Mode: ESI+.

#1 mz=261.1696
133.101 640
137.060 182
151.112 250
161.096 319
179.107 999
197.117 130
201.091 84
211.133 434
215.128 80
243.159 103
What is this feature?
C13H25O5+; most likely C13H24O5 as [M+H]+. No structure assigned. It comes off at 963 s.
Fragment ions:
243.159 C13H23O4+
215.128 C11H19O4+
211.133 C12H19O3+
197.117 C11H17O3+
179.107 C11H15O2+
161.096 C11H13O+
151.112 C10H15O+
137.060 C8H9O2+
133.101 C10H13+

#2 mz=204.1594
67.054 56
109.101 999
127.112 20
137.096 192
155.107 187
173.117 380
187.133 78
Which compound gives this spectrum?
Ion formula C10H22NO3+; adduct and structure open. It comes off at 964 s.
Fragment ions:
187.133 C10H19O3+
173.117 C9H17O3+
155.107 C9H15O2+
137.096 C9H13O+
109.101 C8H13+
67.054 C5H7+

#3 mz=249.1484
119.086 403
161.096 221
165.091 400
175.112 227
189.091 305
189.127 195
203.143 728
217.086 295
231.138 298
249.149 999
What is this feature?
Ion formula C15H21O3+; adduct and structure open. It comes off at 964 s.
Fragment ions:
249.149 precursor
231.138 C15H19O2+
203.143 C14H19O+
189.127 C13H17O+
189.091 C12H13O2+
175.112 C12H15O+
165.091 C10H13O2+
161.096 C11H13O+
119.086 C9H11+

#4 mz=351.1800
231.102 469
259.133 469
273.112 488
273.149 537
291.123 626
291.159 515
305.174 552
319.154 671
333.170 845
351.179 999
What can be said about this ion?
Ion formula C19H27O6+; adduct and structure open. It comes off at 964 s.
Chance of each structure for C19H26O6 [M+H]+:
Paecilomycine A, C=C1CC2OC(=O)C(C)C2C(C)(CC(=O)O)C1CCC(C)=CC(=O)O (15%)
none of these (85%)
Fragment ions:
351.179 precursor
333.170 C19H25O5+
319.154 C18H23O5+
305.174 C18H25O4+
291.159 C17H23O4+
291.123 C16H19O5+
273.149 C17H21O3+
273.112 C16H17O4+
259.133 C16H19O3+
231.102 C14H15O3+

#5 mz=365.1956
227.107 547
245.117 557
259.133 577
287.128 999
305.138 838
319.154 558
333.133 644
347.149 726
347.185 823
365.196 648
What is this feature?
C20H29O6+; most likely C20H28O6 as [M+H]+. No structure assigned. It comes off at 965 s.
Fragment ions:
365.196 precursor
347.185 C20H27O5+
319.154 C18H23O5+
305.138 C17H21O5+
287.128 C17H19O4+
259.133 C16H19O3+
245.117 C15H17O3+

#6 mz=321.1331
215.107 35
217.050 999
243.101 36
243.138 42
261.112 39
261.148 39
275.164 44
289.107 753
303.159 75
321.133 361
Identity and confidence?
Ion formula C17H21O6+; adduct and structure open. It comes off at 966 s.
Fragment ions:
321.133 precursor
289.107 C16H17O5+
243.138 C16H19O2+
217.050 C12H9O4+

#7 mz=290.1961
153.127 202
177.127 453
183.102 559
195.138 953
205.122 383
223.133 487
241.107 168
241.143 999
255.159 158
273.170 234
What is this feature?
Ion formula C14H28NO5+; adduct and structure open. It comes off at 966 s.
Fragment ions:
273.170 C14H25O5+
255.159 C14H23O4+
241.143 C13H21O4+
223.133 C13H19O3+
205.122 C13H17O2+
195.138 C12H19O2+
177.127 C12H17O+
153.127 C10H17O+

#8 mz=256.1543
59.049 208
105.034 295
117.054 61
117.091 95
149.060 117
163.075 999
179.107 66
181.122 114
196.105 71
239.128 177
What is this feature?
Ion formula C13H22NO4+; adduct and structure open. It comes off at 970 s.
Fragment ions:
239.128 C13H19O4+
181.122 C11H17O2+
179.107 C11H15O2+
163.075 C10H11O2+
117.091 C6H13O2+
117.054 C5H9O3+
105.034 C7H5O+
59.049 C3H7O+

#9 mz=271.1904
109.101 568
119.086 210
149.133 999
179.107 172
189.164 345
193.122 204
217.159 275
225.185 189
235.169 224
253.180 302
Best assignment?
C15H27O4+; most likely C15H26O4 as [M+H]+. No structure assigned. It comes off at 971 s.
Fragment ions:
253.180 C15H25O3+
235.169 C15H23O2+
225.185 C14H25O2+
217.159 C15H21O+
193.122 C12H17O2+
189.164 C14H21+
149.133 C11H17+
119.086 C9H11+
109.101 C8H13+

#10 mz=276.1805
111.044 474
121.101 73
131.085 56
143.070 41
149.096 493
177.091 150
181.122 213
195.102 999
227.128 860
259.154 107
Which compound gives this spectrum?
Ion formula C13H26NO5+; adduct and structure open. Class: Fatty Acyls. It comes off at 972 s.
Fragment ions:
259.154 C13H23O5+
227.128 C12H19O4+
195.102 C11H15O3+
181.122 C11H17O2+
177.091 C11H13O2+
149.096 C10H13O+
143.070 C7H11O3+
131.085 C10H11+
121.101 C9H13+
111.044 C6H7O2+

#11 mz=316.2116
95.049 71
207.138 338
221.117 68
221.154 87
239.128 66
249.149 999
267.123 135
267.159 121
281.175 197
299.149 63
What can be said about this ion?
C16H30NO5+; most likely C16H26O5 as [M+NH4]+. No structure assigned. It comes off at 973 s.
Fragment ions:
281.175 C16H25O4+
267.159 C15H23O4+
249.149 C15H21O3+
239.128 C13H19O4+
221.154 C14H21O2+
221.117 C13H17O3+
207.138 C13H19O2+
95.049 C6H7O+

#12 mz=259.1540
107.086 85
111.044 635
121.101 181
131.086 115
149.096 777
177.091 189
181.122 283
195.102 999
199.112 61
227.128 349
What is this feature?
C13H23O5+; most likely C13H22O5 as [M+H]+. No structure assigned. It comes off at 975 s.
Chance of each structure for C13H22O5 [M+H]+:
dimethyl 6-oxoundecanedioate, COC(=O)CCCCC(=O)CCCCC(=O)OC (13%)
none of these (87%)
Fragment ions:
227.128 C12H19O4+
195.102 C11H15O3+
181.122 C11H17O2+
177.091 C11H13O2+
149.096 C10H13O+
131.086 C10H11+
121.101 C9H13+
111.044 C6H7O2+
107.086 C8H11+

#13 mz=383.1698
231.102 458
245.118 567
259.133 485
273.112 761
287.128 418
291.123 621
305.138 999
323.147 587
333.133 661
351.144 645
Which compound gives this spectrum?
C19H27O8+; most likely C19H26O8 as [M+H]+. No structure assigned. It comes off at 976 s.
Fragment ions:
351.144 C18H23O7+
333.133 C18H21O6+
305.138 C17H21O5+
291.123 C16H19O5+
287.128 C17H19O4+
273.112 C16H17O4+
259.133 C16H19O3+
245.118 C15H17O3+
231.102 C14H15O3+

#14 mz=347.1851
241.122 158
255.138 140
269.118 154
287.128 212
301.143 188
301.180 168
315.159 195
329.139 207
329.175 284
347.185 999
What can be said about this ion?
Ion formula C20H27O5+; adduct and structure open. It comes off at 976 s.
Fragment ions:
347.185 precursor
329.175 C20H25O4+
315.159 C19H23O4+
301.180 C19H25O3+
301.143 C18H21O4+
287.128 C17H19O4+
269.118 C17H17O3+
255.138 C17H19O2+
241.122 C16H17O2+

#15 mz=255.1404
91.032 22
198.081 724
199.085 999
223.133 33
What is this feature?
No annotation. It comes off at 977 s.

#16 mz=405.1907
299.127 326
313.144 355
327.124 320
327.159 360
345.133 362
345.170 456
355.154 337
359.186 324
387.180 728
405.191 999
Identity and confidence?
C22H29O7+; most likely C22H28O7 as [M+H]+. No structure assigned. It comes off at 978 s.
Fragment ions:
405.191 precursor
387.180 C22H27O6+
359.186 C21H27O5+
355.154 C21H23O5+
345.170 C20H25O5+
345.133 C19H21O6+
327.159 C20H23O4+
313.144 C19H21O4+
299.127 C18H19O4+

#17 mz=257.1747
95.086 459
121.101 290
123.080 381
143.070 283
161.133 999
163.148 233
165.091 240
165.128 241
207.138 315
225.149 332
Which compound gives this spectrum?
C14H25O4+; most likely C14H24O4 as [M+H]+. No structure assigned. It comes off at 979 s.
Fragment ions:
225.149 C13H21O3+
207.138 C13H19O2+
165.128 C11H17O+
163.148 C12H19+
161.133 C12H17+
143.070 C7H11O3+
123.080 C8H11O+
121.101 C9H13+
95.086 C7H11+

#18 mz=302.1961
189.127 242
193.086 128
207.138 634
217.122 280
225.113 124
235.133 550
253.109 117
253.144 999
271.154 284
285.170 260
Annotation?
Ion formula C15H28NO5+; adduct and structure open. It comes off at 980 s.
Fragment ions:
285.170 C15H25O5+
271.154 C14H23O5+
253.144 C14H21O4+
235.133 C14H19O3+
225.113 C12H17O4+
217.122 C14H17O2+
207.138 C13H19O2+
189.127 C13H17O+

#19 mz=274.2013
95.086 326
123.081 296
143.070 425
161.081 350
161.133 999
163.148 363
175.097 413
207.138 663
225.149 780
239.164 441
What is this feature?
Ion formula C14H28NO4+; adduct and structure open. It comes off at 980 s.
Fragment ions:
239.164 C14H23O3+
225.149 C13H21O3+
207.138 C13H19O2+
175.097 C8H15O4+
163.148 C12H19+
161.133 C12H17+
161.081 C7H13O4+
143.070 C7H11O3+
123.081 C8H11O+
95.086 C7H11+

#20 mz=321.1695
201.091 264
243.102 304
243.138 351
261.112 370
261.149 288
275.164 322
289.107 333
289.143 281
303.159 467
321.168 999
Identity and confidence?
Ion formula probably C18H25O5+. It comes off at 982 s.
Fragment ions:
321.168 precursor
303.159 C18H23O4+
289.143 C17H21O4+
275.164 C17H23O3+
261.149 C16H21O3+
261.112 C15H17O4+
243.138 C16H19O2+
243.102 C15H15O3+
201.091 C13H13O2+

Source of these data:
Source given for the study: environmental samples
Sample: material: algae extract 15% in marine DOM; method: laboratory 24; extract: PPL solid-phase extraction
Study: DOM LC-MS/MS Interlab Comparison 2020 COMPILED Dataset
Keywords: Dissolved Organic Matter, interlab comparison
